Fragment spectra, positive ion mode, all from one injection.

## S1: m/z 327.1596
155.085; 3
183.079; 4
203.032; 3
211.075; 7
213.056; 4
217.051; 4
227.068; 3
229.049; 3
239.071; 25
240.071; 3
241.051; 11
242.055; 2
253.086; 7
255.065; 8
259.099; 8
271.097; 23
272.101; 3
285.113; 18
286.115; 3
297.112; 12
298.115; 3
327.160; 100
Ion C20H23O4+, likely [M+H]+ of C20H22O4; structure open. Confidence 0.99. RT 638 s.
Candidates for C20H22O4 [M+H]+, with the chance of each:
  Dentatin, C=CC(C)(C)c1c2c(c(OC)c3ccc(=O)oc13)C=CC(C)(C)O2 (0.29)
  C=CC(C)(C)c1c(OC)c2c(c3ccc(=O)oc13)OC(C)(C)C=C2 (0.17)
  something else (0.54)
Fragment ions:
  m/z 155.085 C12H11+
  m/z 211.075 C14H11O2+
  m/z 229.049 C13H9O4+ (C7H14 lost)
  m/z 239.071 C15H11O3+ (C5H12O lost)
  m/z 253.086 C16H13O3+ (C4H10O lost)
  m/z 255.065 C15H11O4+ (C5H12 lost)
  m/z 271.097 C16H15O4+ (C4H8 lost)
  m/z 285.113 C17H17O4+ (C3H6 lost)
  m/z 297.112 C18H17O4+ (C2H6 lost)
  m/z 327.160 C20H23O4+ precursor

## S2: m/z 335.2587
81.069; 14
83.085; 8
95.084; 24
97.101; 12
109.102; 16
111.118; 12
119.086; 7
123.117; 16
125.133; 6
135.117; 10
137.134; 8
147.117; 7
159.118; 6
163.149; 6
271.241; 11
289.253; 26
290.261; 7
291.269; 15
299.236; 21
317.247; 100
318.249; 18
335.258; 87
Ion formula C21H35O3+; adduct and structure open. Confidence 0.99. RT 578 s.
Fragment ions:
  m/z 81.069 C6H9+
  m/z 83.085 C6H11+
  m/z 97.101 C7H13+
  m/z 109.102 C8H13+
  m/z 111.118 C8H15+
  m/z 119.086 C9H11+
  m/z 123.117 C9H15+
  m/z 125.133 C9H17+
  m/z 135.117 C10H15+
  m/z 147.117 C11H15+
  m/z 163.149 C12H19+
  m/z 271.241 C20H31+ (CH2O2 + H2O lost)
  m/z 289.253 C20H33O+ (CH2O2 lost)
  m/z 291.269 C20H35O+ (CO2 lost)
  m/z 299.236 C21H31O+ (2 H2O lost)
  m/z 317.247 C21H33O2+ (H2O lost)
  m/z 335.258 C21H35O3+ precursor

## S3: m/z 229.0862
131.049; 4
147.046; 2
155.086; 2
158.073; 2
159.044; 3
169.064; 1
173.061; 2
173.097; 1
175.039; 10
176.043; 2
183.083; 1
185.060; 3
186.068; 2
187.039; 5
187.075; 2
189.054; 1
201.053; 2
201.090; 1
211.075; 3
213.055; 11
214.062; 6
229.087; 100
Ion C14H13O3+, likely [M+H]+ of C14H12O3; structure open. Confidence 0.96. RT 555 s.
Candidates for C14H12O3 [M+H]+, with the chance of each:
  Seselin, CC1(C)C=Cc2c(ccc3ccc(=O)oc23)O1 (0.19)
  Xanthyletin, CC1(C)C=Cc2cc3ccc(=O)oc3cc2O1 (0.11)
  something else (0.70)
Fragment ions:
  m/z 131.049 C9H7O+ (C5H6O2 lost)
  m/z 155.086 C12H11+ (C2H2O3 lost)
  m/z 158.073 C11H10O+•
  m/z 159.044 C10H7O2+ (C4H6O lost)
  m/z 169.064 C12H9O+ (C2H4O2 lost)
  m/z 173.097 C12H13O+ (C2O2 lost)
  m/z 175.039 C10H7O3+ (C4H6 lost)
  m/z 185.060 C12H9O2+ (C2H4O lost)
  m/z 186.068 C12H10O2+•
  m/z 187.039 C11H7O3+ (C3H6 lost)
  m/z 187.075 C12H11O2+ (C2H2O lost)
  m/z 189.054 C11H9O3+ (C3H4 lost)
  m/z 201.090 C13H13O2+ (CO lost)
  m/z 211.075 C14H11O2+ (H2O lost)
  m/z 213.055 C13H9O3+ (CH4 lost)
  m/z 214.062 C13H10O3+•
  m/z 229.087 C14H13O3+ precursor

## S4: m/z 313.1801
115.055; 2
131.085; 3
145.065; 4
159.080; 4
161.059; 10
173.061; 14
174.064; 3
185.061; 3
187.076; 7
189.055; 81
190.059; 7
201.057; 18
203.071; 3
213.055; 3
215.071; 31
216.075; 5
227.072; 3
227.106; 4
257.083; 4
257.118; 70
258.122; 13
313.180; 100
Ion C20H25O3+, likely [M+H]+ of C20H24O3; structure open. Confidence 0.96. RT 508 s.
Fragment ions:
  m/z 145.065 C10H9O+
  m/z 159.080 C11H11O+
  m/z 161.059 C10H9O2+
  m/z 173.061 C11H9O2+
  m/z 187.076 C12H11O2+
  m/z 189.055 C11H9O3+
  m/z 215.071 C13H11O3+ (C7H14 lost)
  m/z 227.106 C15H15O2+ (C5H10O lost)
  m/z 257.118 C16H17O3+ (C4H8 lost)
  m/z 313.180 C20H25O3+ precursor

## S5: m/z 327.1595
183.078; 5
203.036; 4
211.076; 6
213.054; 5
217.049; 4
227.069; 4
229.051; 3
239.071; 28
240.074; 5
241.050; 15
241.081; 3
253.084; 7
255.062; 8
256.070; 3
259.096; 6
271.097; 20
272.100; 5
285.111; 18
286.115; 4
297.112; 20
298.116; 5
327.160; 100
Ion C20H23O4+, likely [M+H]+ of C20H22O4; structure open. Confidence 0.99. RT 606 s.
Candidates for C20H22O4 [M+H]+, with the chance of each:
  Dentatin, C=CC(C)(C)c1c2c(c(OC)c3ccc(=O)oc13)C=CC(C)(C)O2 (0.29)
  C=CC(C)(C)c1c(OC)c2c(c3ccc(=O)oc13)OC(C)(C)C=C2 (0.17)
  something else (0.54)
Fragment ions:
  m/z 211.076 C14H11O2+
  m/z 213.054 C13H9O3+
  m/z 217.049 C12H9O4+
  m/z 227.069 C14H11O3+
  m/z 239.071 C15H11O3+ (C5H12O lost)
  m/z 241.050 C14H9O4+ (C6H14 lost)
  m/z 259.096 C15H15O4+ (C5H8 lost)
  m/z 271.097 C16H15O4+ (C4H8 lost)
  m/z 285.111 C17H17O4+ (C3H6 lost)
  m/z 297.112 C18H17O4+ (C2H6 lost)
  m/z 327.160 C20H23O4+ precursor

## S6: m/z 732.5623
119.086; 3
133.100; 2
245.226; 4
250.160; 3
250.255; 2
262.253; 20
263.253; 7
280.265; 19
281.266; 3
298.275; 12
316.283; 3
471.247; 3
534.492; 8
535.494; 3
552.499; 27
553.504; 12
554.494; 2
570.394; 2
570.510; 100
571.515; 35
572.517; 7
Ion C40H78NO10+, likely [M+H]+ of C40H77NO10; structure open. Confidence 0.95. RT 662 s.
Fragment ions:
  m/z 245.226 C18H29+
  m/z 262.253 C18H32N+
  m/z 298.275 C18H36NO2+
  m/z 552.499 C34H66NO4+
  m/z 570.510 C34H68NO5+

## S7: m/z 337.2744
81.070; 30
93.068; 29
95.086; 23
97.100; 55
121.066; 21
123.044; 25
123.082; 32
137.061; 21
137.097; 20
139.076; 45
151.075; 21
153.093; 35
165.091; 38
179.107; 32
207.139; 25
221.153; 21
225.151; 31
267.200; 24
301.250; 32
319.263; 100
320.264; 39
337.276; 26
Ion formula C21H37O3+; adduct and structure open. Confidence 0.99. RT 616 s.
Candidates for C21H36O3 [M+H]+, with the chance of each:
  Pregnanetriol, CC(O)C1(O)CCC2C3CCC4CC(O)CCC4(C)C3CCC21C (0.26)
  Linderanolide, C=C1OC(=O)C(=CCCCCCCCCCCCCCCC)C1O (0.04)
  something else (0.70)
Fragment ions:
  m/z 81.070 C6H9+
  m/z 95.086 C7H11+
  m/z 97.100 C7H13+
  m/z 121.066 C8H9O+
  m/z 123.044 C7H7O2+
  m/z 137.061 C8H9O2+
  m/z 139.076 C8H11O2+
  m/z 151.075 C9H11O2+
  m/z 165.091 C10H13O2+
  m/z 179.107 C11H15O2+
  m/z 221.153 C14H21O2+
  m/z 319.263 C21H35O2+ (H2O lost)
  m/z 337.276 C21H37O3+ precursor

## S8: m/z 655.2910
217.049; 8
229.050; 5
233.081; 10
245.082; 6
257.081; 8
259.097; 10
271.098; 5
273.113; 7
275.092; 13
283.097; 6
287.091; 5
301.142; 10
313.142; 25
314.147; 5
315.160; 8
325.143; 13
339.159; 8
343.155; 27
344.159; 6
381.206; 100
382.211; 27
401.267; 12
Unassigned. RT 564 s.

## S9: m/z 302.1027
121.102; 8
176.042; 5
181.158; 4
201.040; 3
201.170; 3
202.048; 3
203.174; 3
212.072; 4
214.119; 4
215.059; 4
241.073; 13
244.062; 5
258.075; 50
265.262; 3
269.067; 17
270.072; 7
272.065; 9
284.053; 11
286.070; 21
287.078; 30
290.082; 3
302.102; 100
Ion formula C16H16NO5+; adduct and structure open. Confidence 0.97. RT 537 s.
Candidates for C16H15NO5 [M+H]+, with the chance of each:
  Citpressine I, COc1cc(O)c2c(=O)c3ccc(O)c(OC)c3n(C)c2c1 (0.21)
  1,5-dihydroxy-2,3-dimethoxy-10-methyl-9-acridone, COc1cc2c(c(O)c1OC)c(=O)c1cccc(O)c1n2C (0.13)
  grandisine I, COc1cc(O)c2c(=O)c3ccc(OC)c(O)c3n(C)c2c1 (0.08)
  1,6-dihydroxy-2,3-dimethoxy-10-methylacridin-9-one, COc1cc2c(c(O)c1OC)c(=O)c1ccc(O)cc1n2C (0.04)
  something else (0.54)
Fragment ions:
  m/z 241.073 C14H11NO3+•
  m/z 258.075 C14H12NO4+ (C2H4O lost)
  m/z 269.067 C15H11NO4+•
  m/z 286.070 C15H12NO5+ (CH4 lost)
  m/z 287.078 C15H13NO5+•
  m/z 302.102 C16H16NO5+ precursor

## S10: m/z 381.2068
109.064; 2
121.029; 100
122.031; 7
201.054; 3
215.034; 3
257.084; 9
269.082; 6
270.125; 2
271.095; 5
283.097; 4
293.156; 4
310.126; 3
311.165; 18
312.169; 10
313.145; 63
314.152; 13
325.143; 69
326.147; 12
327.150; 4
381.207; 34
Ion C24H29O4+, likely [M+H]+ of C24H28O4; structure open. Confidence 0.94. RT 619 s.
Fragment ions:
  m/z 121.029 C7H5O2+
  m/z 283.097 C17H15O4+ (C7H14 lost)
  m/z 311.165 C20H23O3+ (C4H6O lost)
  m/z 325.143 C20H21O4+ (C4H8 lost)
  m/z 381.207 C24H29O4+ precursor

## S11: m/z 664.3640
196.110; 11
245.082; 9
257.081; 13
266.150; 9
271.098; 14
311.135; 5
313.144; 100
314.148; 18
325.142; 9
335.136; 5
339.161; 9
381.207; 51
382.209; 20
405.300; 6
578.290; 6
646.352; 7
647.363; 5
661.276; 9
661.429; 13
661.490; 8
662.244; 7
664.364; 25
No annotation. RT 634 s.

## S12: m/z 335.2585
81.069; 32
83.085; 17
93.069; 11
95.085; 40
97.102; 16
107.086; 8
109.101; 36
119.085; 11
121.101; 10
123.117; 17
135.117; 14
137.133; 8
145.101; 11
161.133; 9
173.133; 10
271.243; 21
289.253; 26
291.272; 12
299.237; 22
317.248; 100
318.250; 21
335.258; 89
Level 3: related to the [M+H]+ ion of 5-[(8aS)-2,5,5,8a-tetramethyl-3-oxo-4a,6,7,8-tetrahydro-4H-naphthalen-1-yl]-3-methylpentanoic acid, CC(CC=C1C(C)C(=O)CC2C(C)(C)CCCC12C)CC(=O)O, with +CH2 (+14.0157 Da). So [M+H]+ of C21H34O3. Treat the relationship as a lead only. RT 576 s.
Fragment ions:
  m/z 81.069 C6H9+
  m/z 83.085 C6H11+
  m/z 93.069 C7H9+
  m/z 95.085 C7H11+
  m/z 97.102 C7H13+
  m/z 107.086 C8H11+
  m/z 109.101 C8H13+
  m/z 119.085 C9H11+
  m/z 121.101 C9H13+
  m/z 123.117 C9H15+
  m/z 135.117 C10H15+
  m/z 137.133 C10H17+
  m/z 145.101 C11H13+
  m/z 161.133 C12H17+
  m/z 173.133 C13H17+
  m/z 289.253 C20H33O+ (CH2O2 lost)
  m/z 299.237 C21H31O+ (2 H2O lost)
  m/z 317.248 C21H33O2+ (H2O lost)
  m/z 335.258 C21H35O3+ precursor

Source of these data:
Source: Citrus sinensis
Acquired on: maXis 4G
Preparation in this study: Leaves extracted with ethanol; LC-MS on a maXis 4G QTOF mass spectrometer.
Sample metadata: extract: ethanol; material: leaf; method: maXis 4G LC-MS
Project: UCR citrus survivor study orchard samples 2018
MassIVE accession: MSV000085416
